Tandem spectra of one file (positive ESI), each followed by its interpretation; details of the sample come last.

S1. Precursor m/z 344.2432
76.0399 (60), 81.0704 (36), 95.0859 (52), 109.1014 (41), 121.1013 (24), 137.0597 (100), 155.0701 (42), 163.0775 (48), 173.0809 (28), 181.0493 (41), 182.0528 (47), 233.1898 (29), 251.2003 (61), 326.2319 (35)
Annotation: Ion formula probably C18H34NO5+. Observed at 3.0 min.
Annotated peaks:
- 76.0399 C2H6NO2+
- 81.0704 C6H9+
- 95.0859 C7H11+
- 109.1014 C8H13+
- 121.1013 C9H13+
- 137.0597 C8H9O2+
- 155.0701 C8H11O3+
- 173.0809 C8H13O4+
- 181.0493 C9H9O4+
- 233.1898 C16H25O+
- 251.2003 C16H27O2+
- 326.2319 C18H32NO4+

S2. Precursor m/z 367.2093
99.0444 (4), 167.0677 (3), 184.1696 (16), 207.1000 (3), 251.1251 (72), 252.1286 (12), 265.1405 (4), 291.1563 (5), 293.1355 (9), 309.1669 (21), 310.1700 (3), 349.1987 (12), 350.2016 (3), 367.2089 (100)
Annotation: The ion is C18H32NaO6+. This ion alone may not settle the call. Observed at 3.0 min.
Annotated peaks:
- 99.0444 C5H7O2+
- 167.0677 C7H12NaO3+
- 207.1000 C10H16NaO3+
- 251.1251 C12H20NaO4+
- 265.1405 C13H22NaO4+
- 291.1563 C15H24NaO4+
- 293.1355 C14H22NaO5+
- 309.1669 C15H26NaO5+
- 349.1987 C18H30NaO5+
- 367.2089 C18H32NaO6+ (precursor)

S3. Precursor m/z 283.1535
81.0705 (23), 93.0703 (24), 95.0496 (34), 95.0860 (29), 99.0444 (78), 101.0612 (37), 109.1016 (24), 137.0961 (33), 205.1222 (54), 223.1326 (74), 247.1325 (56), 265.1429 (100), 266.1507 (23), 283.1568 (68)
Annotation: Unknown. Observed at 3.0 min.

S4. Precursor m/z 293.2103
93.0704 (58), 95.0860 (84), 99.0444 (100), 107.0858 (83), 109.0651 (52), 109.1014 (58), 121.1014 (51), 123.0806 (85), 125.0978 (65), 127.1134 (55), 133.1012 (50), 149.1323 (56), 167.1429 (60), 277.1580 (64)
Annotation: The ion is C18H29O3+. Observed at 3.1 min.
Annotated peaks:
- 93.0704 C7H9+
- 95.0860 C7H11+
- 99.0444 C5H7O2+
- 107.0858 C8H11+
- 109.0651 C7H9O+
- 109.1014 C8H13+
- 121.1014 C9H13+
- 133.1012 C10H13+
- 149.1323 C11H17+
- 167.1429 C11H19O+

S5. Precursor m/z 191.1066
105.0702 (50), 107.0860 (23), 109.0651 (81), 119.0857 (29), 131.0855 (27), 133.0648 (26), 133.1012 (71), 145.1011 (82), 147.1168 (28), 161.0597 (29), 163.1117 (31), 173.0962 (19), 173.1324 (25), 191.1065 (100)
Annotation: The ion is C12H15O2+. Observed at 3.1 min.
Annotated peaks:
- 105.0702 C8H9+
- 107.0860 C8H11+
- 109.0651 C7H9O+
- 119.0857 C9H11+
- 131.0855 C10H11+
- 133.0648 C9H9O+
- 133.1012 C10H13+
- 145.1011 C11H13+
- 147.1168 C11H15+
- 161.0597 C10H9O2+
- 163.1117 C11H15O+
- 173.0962 C12H13O+
- 191.1065 C12H15O2+ (precursor)

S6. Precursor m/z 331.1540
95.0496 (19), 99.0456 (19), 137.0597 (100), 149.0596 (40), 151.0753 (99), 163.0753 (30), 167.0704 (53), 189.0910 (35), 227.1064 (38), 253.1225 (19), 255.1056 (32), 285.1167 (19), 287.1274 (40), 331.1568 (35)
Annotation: The ion is C19H23O5+. Observed at 3.1 min.
Annotated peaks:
- 95.0496 C6H7O+
- 137.0597 C8H9O2+
- 149.0596 C9H9O2+
- 151.0753 C9H11O2+
- 163.0753 C10H11O2+
- 167.0704 C9H11O3+
- 189.0910 C12H13O2+
- 227.1064 C15H15O2+
- 253.1225 C17H17O2+
- 287.1274 C17H19O4+
- 331.1568 C19H23O5+ (precursor)

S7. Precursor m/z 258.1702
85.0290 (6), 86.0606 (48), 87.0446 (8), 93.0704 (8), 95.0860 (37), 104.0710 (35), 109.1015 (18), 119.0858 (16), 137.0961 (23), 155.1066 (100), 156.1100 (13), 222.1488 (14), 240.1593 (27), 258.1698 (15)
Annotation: Likely formula C13H23NO4 ([M+H]+, ion C13H24NO4+). Observed at 3.1 min.
Annotated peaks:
- 85.0290 C4H5O2+
- 86.0606 C4H8NO+
- 87.0446 C4H7O2+
- 93.0704 C7H9+
- 95.0860 C7H11+
- 104.0710 C4H10NO2+
- 109.1015 C8H13+
- 119.0858 C9H11+
- 137.0961 C9H13O+
- 155.1066 C9H15O2+
- 222.1488 C13H20NO2+
- 240.1593 C13H22NO3+
- 258.1698 C13H24NO4+ (precursor)

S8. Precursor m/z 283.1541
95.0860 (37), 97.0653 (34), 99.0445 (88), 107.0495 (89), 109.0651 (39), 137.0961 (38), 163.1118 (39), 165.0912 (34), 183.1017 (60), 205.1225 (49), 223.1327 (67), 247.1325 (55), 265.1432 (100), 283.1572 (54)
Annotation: Unknown. Observed at 3.1 min.

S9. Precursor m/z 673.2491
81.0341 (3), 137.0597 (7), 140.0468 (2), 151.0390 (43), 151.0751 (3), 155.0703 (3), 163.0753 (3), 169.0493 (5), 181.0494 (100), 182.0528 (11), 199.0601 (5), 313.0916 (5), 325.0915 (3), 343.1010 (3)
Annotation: The ion is C34H41O14+. Observed at 3.1 min.
Annotated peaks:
- 137.0597 C8H9O2+
- 151.0390 C8H7O3+
- 169.0493 C8H9O4+
- 181.0494 C9H9O4+
- 199.0601 C9H11O5+
- 313.0916 C14H17O8+

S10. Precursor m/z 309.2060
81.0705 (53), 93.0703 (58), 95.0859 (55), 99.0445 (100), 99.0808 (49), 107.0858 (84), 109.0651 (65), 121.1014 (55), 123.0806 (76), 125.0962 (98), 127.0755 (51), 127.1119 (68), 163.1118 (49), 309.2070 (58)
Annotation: The ion is C18H29O4+. Observed at 3.2 min.
Annotated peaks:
- 81.0705 C6H9+
- 93.0703 C7H9+
- 95.0859 C7H11+
- 99.0445 C5H7O2+
- 99.0808 C6H11O+
- 107.0858 C8H11+
- 109.0651 C7H9O+
- 121.1014 C9H13+
- 127.0755 C7H11O2+
- 127.1119 C8H15O+
- 163.1118 C11H15O+
- 309.2070 C18H29O4+ (precursor)

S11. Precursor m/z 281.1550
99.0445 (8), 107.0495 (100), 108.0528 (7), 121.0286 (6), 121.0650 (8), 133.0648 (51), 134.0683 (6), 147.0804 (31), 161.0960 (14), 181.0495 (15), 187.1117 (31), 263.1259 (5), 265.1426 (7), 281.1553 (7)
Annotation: The ion is C19H21O2+. Observed at 3.2 min.
Annotated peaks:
- 99.0445 C5H7O2+
- 107.0495 C7H7O+
- 121.0286 C7H5O2+
- 121.0650 C8H9O+
- 133.0648 C9H9O+
- 147.0804 C10H11O+
- 161.0960 C11H13O+
- 187.1117 C13H15O+
- 281.1553 C19H21O2+ (precursor)

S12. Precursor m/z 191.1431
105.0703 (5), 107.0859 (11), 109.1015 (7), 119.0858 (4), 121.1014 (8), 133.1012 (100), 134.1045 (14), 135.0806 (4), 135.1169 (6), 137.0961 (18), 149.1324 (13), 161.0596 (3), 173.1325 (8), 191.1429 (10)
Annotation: The ion is C13H19O+. Observed at 3.2 min.
Annotated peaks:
- 105.0703 C8H9+
- 107.0859 C8H11+
- 109.1015 C8H13+
- 119.0858 C9H11+
- 121.1014 C9H13+
- 133.1012 C10H13+
- 135.0806 C9H11O+
- 135.1169 C10H15+
- 137.0961 C9H13O+
- 149.1324 C11H17+
- 173.1325 C13H17+
- 191.1429 C13H19O+ (precursor)

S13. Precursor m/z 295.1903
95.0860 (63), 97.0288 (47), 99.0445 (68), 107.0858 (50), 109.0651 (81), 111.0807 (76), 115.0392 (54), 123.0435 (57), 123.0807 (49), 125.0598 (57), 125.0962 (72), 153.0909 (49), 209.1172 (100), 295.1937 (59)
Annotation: Likely formula C17H26O4 ([M+H]+, ion C17H27O4+). Observed at 3.3 min.
Annotated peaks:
- 95.0860 C7H11+
- 97.0288 C5H5O2+
- 99.0445 C5H7O2+
- 107.0858 C8H11+
- 109.0651 C7H9O+
- 111.0807 C7H11O+
- 115.0392 C5H7O3+
- 123.0435 C7H7O2+
- 125.0598 C7H9O2+
- 153.0909 C9H13O2+
- 209.1172 C12H17O3+
- 295.1937 C17H27O4+ (precursor)

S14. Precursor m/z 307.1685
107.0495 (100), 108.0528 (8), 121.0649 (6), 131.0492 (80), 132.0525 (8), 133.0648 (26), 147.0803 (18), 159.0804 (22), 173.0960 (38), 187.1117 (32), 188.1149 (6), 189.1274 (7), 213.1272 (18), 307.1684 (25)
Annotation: The ion is C21H23O2+. Observed at 3.3 min.
Annotated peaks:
- 107.0495 C7H7O+
- 121.0649 C8H9O+
- 131.0492 C9H7O+
- 133.0648 C9H9O+
- 147.0803 C10H11O+
- 159.0804 C11H11O+
- 173.0960 C12H13O+
- 187.1117 C13H15O+
- 189.1274 C13H17O+
- 213.1272 C15H17O+
- 307.1684 C21H23O2+ (precursor)

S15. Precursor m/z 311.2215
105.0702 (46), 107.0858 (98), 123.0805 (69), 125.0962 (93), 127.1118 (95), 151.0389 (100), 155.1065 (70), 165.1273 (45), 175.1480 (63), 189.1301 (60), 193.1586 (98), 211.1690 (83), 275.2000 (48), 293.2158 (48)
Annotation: The ion is C18H31O4+. Observed at 3.3 min.
Annotated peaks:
- 105.0702 C8H9+
- 107.0858 C8H11+
- 127.1118 C8H15O+
- 151.0389 C8H7O3+
- 155.1065 C9H15O2+
- 165.1273 C11H17O+
- 175.1480 C13H19+
- 193.1586 C13H21O+
- 211.1690 C13H23O2+
- 275.2000 C18H27O2+

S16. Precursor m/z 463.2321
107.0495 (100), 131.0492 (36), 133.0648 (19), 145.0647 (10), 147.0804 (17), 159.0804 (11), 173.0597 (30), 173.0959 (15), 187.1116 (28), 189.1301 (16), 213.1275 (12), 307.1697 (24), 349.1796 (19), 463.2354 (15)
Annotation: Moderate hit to 2-[1,7-bis(4-hydroxyphenyl)heptan-3-yloxy]-6-(hydroxymethyl)oxane-3,4,5-triol, OCC1OC(OC(CCCCc2ccc(O)cc2)CCc2ccc(O)cc2)C(O)C(O)C1O; C25H34O8 as [M+H]+. The formula is firmer than the structure. Observed at 3.3 min.
Annotated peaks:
- 107.0495 C7H7O+
- 131.0492 C9H7O+
- 133.0648 C9H9O+
- 145.0647 C10H9O+
- 147.0804 C10H11O+
- 159.0804 C11H11O+
- 173.0597 C11H9O2+
- 173.0959 C12H13O+
- 187.1116 C13H15O+
- 213.1275 C15H17O+
- 349.1796 C23H25O3+
- 463.2354 C25H35O8+ (precursor)

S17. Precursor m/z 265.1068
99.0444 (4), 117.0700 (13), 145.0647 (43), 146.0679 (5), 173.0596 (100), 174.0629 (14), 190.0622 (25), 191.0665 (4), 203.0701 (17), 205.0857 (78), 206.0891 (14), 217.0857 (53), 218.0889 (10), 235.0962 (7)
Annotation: The ion is C14H17O5+. Observed at 3.3 min.
Annotated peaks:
- 99.0444 C5H7O2+
- 117.0700 C9H9+
- 145.0647 C10H9O+
- 173.0596 C11H9O2+
- 190.0622 C11H10O3+•
- 203.0701 C12H11O3+
- 205.0857 C12H13O3+
- 217.0857 C13H13O3+
- 235.0962 C13H15O4+

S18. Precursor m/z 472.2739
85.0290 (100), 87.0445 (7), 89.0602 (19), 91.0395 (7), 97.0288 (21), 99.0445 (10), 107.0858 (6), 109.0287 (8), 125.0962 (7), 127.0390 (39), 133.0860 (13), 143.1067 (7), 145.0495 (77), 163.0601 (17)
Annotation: Likely formula C20H38O11 ([M+NH4]+, ion C20H42NO11+). Class: Fatty Acyls. Observed at 3.4 min.
Annotated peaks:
- 85.0290 C4H5O2+
- 87.0445 C4H7O2+
- 89.0602 C4H9O2+
- 91.0395 C3H7O3+
- 97.0288 C5H5O2+
- 99.0445 C5H7O2+
- 107.0858 C8H11+
- 109.0287 C6H5O2+
- 127.0390 C6H7O3+
- 133.0860 C6H13O3+
- 143.1067 C8H15O2+
- 145.0495 C6H9O4+
- 163.0601 C6H11O5+
Ranked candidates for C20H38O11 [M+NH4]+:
- CCCCCCCCOC1OC(CO)C(OC2OC(CO)C(O)C(O)C2O)C(O)C1O 18%
- none of these 82%

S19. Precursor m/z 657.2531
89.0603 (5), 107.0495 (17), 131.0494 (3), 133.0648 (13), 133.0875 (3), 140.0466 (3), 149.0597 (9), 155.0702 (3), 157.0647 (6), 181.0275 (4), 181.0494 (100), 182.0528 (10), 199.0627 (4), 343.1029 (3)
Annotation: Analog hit: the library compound | O=C(CCc1ccc(O)cc1)CC(CCc1ccc(O)cc1)OC1OC(COC(=O)C=Cc2ccc(O)cc2)C(O)C(O)C1O | [M+H]+ | delta +34.0055 | +H2O2. Ion C34H41O13+, neutral C34H40O13. Reads as two hydroxyls across a double bond. Treat the relationship as a lead only. Observed at 3.4 min.
Annotated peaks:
- 107.0495 C7H7O+
- 131.0494 C9H7O+
- 133.0648 C9H9O+
- 149.0597 C9H9O2+
- 157.0647 C11H9O+
- 181.0494 C9H9O4+

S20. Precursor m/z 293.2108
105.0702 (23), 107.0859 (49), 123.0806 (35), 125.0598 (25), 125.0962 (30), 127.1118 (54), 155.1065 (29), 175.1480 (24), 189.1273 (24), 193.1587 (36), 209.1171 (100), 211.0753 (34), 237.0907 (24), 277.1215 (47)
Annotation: The ion is C18H29O3+. Observed at 3.4 min.
Annotated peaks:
- 105.0702 C8H9+
- 107.0859 C8H11+
- 125.0598 C7H9O2+
- 127.1118 C8H15O+
- 155.1065 C9H15O2+
- 175.1480 C13H19+
- 189.1273 C13H17O+
- 193.1587 C13H21O+
- 209.1171 C12H17O3+

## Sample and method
Listed for the study as a whole: Homo sapiens, environmental samples
Instrument: Orbitrap (Q-Exactive)
Study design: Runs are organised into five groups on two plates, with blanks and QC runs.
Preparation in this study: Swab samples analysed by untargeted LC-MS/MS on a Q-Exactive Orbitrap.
Material: swab
